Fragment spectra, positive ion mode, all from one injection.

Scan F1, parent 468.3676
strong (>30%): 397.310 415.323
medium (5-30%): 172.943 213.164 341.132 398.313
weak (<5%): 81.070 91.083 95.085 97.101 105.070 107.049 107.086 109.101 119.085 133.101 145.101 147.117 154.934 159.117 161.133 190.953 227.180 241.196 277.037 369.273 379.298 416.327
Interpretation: Formula C27H46O5, ion [M+NH4]+. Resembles trihydroxycholestanoic acid (CC(CCCC(C)C1CCC2C3C(O)CC4CC(O)CCC4(C)C3CC(O)C12C)C(=O)O) but not peak for peak; possibly an isomer. tR 5.8 min.
Fragment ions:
  m/z 81.070 C6H9+
  m/z 95.085 C7H11+
  m/z 97.101 C7H13+
  m/z 105.070 C8H9+
  m/z 107.086 C8H11+
  m/z 109.101 C8H13+
  m/z 119.085 C9H11+
  m/z 133.101 C10H13+
  m/z 145.101 C11H13+
  m/z 147.117 C11H15+
  m/z 159.117 C12H15+
  m/z 161.133 C12H17+
  m/z 213.164 C16H21+
  m/z 227.180 C17H23+
  m/z 241.196 C18H25+
  m/z 379.298 C27H39O+ (H11NO4 lost)
  m/z 397.310 C27H41O2+ (H9NO3 lost)
  m/z 415.323 C27H43O3+ (2 H2O + NH3 lost)

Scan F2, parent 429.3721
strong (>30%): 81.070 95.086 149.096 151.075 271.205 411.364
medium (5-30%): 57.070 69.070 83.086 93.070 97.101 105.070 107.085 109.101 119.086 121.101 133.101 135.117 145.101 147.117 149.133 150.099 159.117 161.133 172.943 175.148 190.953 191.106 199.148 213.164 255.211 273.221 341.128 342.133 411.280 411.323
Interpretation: The ion is C29H49O2+. (p = 0.98). tR 5.9 min.
Fragment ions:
  m/z 57.070 C4H9+
  m/z 69.070 C5H9+
  m/z 81.070 C6H9+
  m/z 83.086 C6H11+
  m/z 93.070 C7H9+
  m/z 95.086 C7H11+
  m/z 97.101 C7H13+
  m/z 105.070 C8H9+
  m/z 107.085 C8H11+
  m/z 109.101 C8H13+
  m/z 119.086 C9H11+
  m/z 121.101 C9H13+
  m/z 133.101 C10H13+
  m/z 135.117 C10H15+
  m/z 145.101 C11H13+
  m/z 147.117 C11H15+
  m/z 149.096 C10H13O+
  m/z 149.133 C11H17+
  m/z 151.075 C9H11O2+
  m/z 159.117 C12H15+
  m/z 161.133 C12H17+
  m/z 175.148 C13H19+
  m/z 191.106 C12H15O2+
  m/z 199.148 C15H19+
  m/z 213.164 C16H21+
  m/z 255.211 C19H27+
  m/z 271.205 C19H27O+
  m/z 273.221 C19H29O+
  m/z 411.364 C29H47O+ (H2O lost)

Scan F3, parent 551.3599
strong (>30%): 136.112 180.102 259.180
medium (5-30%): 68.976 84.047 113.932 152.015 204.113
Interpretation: No annotation. tR 5.8 min.

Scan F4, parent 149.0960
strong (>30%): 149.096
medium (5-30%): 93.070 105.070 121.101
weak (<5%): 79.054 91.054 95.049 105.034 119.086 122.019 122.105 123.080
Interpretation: The ion is C10H13O+. (p = 1.00). tR 5.7 min.
Fragment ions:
  m/z 79.054 C6H7+ (C4H6O lost)
  m/z 91.054 C7H7+ (C3H6O lost)
  m/z 93.070 C7H9+ (C3H4O lost)
  m/z 105.034 C7H5O+ (C3H8 lost)
  m/z 105.070 C8H9+ (C2H4O lost)
  m/z 119.086 C9H11+ (CH2O lost)
  m/z 121.101 C9H13+ (CO lost)
  m/z 123.080 C8H11O+ (C2H2 lost)
  m/z 149.096 precursor

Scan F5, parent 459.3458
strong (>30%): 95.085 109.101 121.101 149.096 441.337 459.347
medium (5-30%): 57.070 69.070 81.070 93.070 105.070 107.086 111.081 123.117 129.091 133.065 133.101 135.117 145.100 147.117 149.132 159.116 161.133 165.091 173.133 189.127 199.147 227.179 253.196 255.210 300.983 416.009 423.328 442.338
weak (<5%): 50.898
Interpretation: Tentative composition C29H47O4+. (p = 0.52). tR 5.8 min.
Fragment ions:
  m/z 57.070 C4H9+
  m/z 69.070 C5H9+
  m/z 81.070 C6H9+
  m/z 93.070 C7H9+
  m/z 95.085 C7H11+
  m/z 105.070 C8H9+
  m/z 107.086 C8H11+
  m/z 109.101 C8H13+
  m/z 111.081 C7H11O+
  m/z 121.101 C9H13+
  m/z 123.117 C9H15+
  m/z 129.091 C7H13O2+
  m/z 133.065 C9H9O+
  m/z 133.101 C10H13+
  m/z 135.117 C10H15+
  m/z 145.100 C11H13+
  m/z 147.117 C11H15+
  m/z 149.096 C10H13O+
  m/z 149.132 C11H17+
  m/z 159.116 C12H15+
  m/z 161.133 C12H17+
  m/z 165.091 C10H13O2+
  m/z 173.133 C13H17+
  m/z 189.127 C13H17O+
  m/z 199.147 C15H19+
  m/z 227.179 C17H23+
  m/z 253.196 C19H25+
  m/z 255.210 C19H27+
  m/z 423.328 C29H43O2+ (2 H2O lost)
  m/z 441.337 C29H45O3+ (H2O lost)
  m/z 459.347 precursor

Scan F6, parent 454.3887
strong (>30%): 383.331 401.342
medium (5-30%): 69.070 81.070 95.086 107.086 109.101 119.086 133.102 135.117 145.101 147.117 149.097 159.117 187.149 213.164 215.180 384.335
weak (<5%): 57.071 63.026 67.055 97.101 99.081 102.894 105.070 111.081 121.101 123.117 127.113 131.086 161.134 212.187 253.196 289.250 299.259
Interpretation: [M+NH4]+ of C27H48O4: 5beta-cholestane-3alpha,7alpha,12alpha,26-tetrol, CC(CO)CCCC(C)C1CCC2C3C(O)CC4CC(O)CCC4(C)C3CC(O)C12C, or an isomer much like it. Likely class: Steroids and steroid derivatives. (p = 0.90). tR 5.9 min.
Possible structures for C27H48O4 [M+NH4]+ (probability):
  5beta-cholestane-3alpha,7alpha,12alpha,26-tetrol, CC(CO)CCCC(C)C1CCC2C3C(O)CC4CC(O)CCC4(C)C3CC(O)C12C 0.41
  5beta-Cholestane-3alpha,7alpha,12alpha,23-tetrol, CC(C)CC(O)CC(C)C1CCC2C3C(O)CC4CC(O)CCC4(C)C3CC(O)C12C 0.05
  Cholestane-3,7,12,25-tetrol, CC(CCCC(C)(C)O)C1CCC2C3C(O)CC4CC(O)CCC4(C)C3CC(O)C12C 0.04
  5alpha-Cholestane-3alpha,7alpha,16alpha,26-tetrol, CC(CO)CCCC(C)C1C(O)CC2C3C(O)CC4CC(O)CCC4(C)C3CCC21C 0.04
  5beta-cholestane-3alpha,7alpha,12alpha,24-tetrol, CC(C)C(O)CCC(C)C1CCC2C3C(O)CC4CC(O)CCC4(C)C3CC(O)C12C 0.03
  none of these 0.43
Fragment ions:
  m/z 67.055 C5H7+
  m/z 69.070 C5H9+
  m/z 81.070 C6H9+
  m/z 95.086 C7H11+
  m/z 97.101 C7H13+
  m/z 99.081 C6H11O+
  m/z 105.070 C8H9+
  m/z 107.086 C8H11+
  m/z 109.101 C8H13+
  m/z 119.086 C9H11+
  m/z 121.101 C9H13+
  m/z 123.117 C9H15+
  m/z 133.102 C10H13+
  m/z 135.117 C10H15+
  m/z 145.101 C11H13+
  m/z 147.117 C11H15+
  m/z 149.097 C10H13O+
  m/z 159.117 C12H15+
  m/z 187.149 C14H19+
  m/z 213.164 C16H21+
  m/z 215.180 C16H23+
  m/z 299.259 C18H35O3+
  m/z 383.331 C27H43O+ (H9NO3 lost)
  m/z 401.342 C27H45O2+ (2 H2O + NH3 lost)

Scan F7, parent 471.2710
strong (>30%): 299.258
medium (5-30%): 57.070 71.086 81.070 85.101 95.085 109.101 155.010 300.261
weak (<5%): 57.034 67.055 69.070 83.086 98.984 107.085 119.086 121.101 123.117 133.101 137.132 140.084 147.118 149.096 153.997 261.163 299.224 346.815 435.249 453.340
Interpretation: [M+H]+ of LPG 15:0, C21H43O9P. (p = 0.91). tR 5.9 min.
Fragment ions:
  m/z 57.070 C4H9+
  m/z 69.070 C5H9+
  m/z 71.086 C5H11+
  m/z 81.070 C6H9+
  m/z 85.101 C6H13+
  m/z 95.085 C7H11+
  m/z 109.101 C8H13+
  m/z 155.010 C3H8O5P+
  m/z 299.258 C18H35O3+

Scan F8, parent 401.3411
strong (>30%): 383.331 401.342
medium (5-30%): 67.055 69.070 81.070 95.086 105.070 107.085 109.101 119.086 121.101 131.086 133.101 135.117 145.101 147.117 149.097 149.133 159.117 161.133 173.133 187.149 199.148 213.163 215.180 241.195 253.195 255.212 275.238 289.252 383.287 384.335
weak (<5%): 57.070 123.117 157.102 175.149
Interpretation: The ion is C27H45O2+. Likely class: Steroids and steroid derivatives. (p = 1.00). tR 5.9 min.
Fragment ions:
  m/z 57.070 C4H9+
  m/z 67.055 C5H7+
  m/z 69.070 C5H9+
  m/z 81.070 C6H9+
  m/z 95.086 C7H11+
  m/z 105.070 C8H9+
  m/z 107.085 C8H11+
  m/z 109.101 C8H13+
  m/z 119.086 C9H11+
  m/z 121.101 C9H13+
  m/z 123.117 C9H15+
  m/z 131.086 C10H11+
  m/z 133.101 C10H13+
  m/z 135.117 C10H15+
  m/z 145.101 C11H13+
  m/z 147.117 C11H15+
  m/z 149.097 C10H13O+
  m/z 149.133 C11H17+
  m/z 157.102 C12H13+
  m/z 159.117 C12H15+
  m/z 161.133 C12H17+
  m/z 173.133 C13H17+
  m/z 175.149 C13H19+
  m/z 187.149 C14H19+
  m/z 199.148 C15H19+
  m/z 215.180 C16H23+
  m/z 241.195 C18H25+
  m/z 255.212 C19H27+
  m/z 275.238 C19H31O+
  m/z 289.252 C20H33O+
  m/z 383.331 C27H43O+ (H2O lost)
  m/z 401.342 precursor

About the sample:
Species: Rattus norvegicus
Mass spectrometer: maXis
Method: C18 reverse-phase LC-MS/MS, positive polarity
Material: feces
Dataset: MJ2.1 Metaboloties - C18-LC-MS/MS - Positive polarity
Keywords: MJ2.1 metabolites
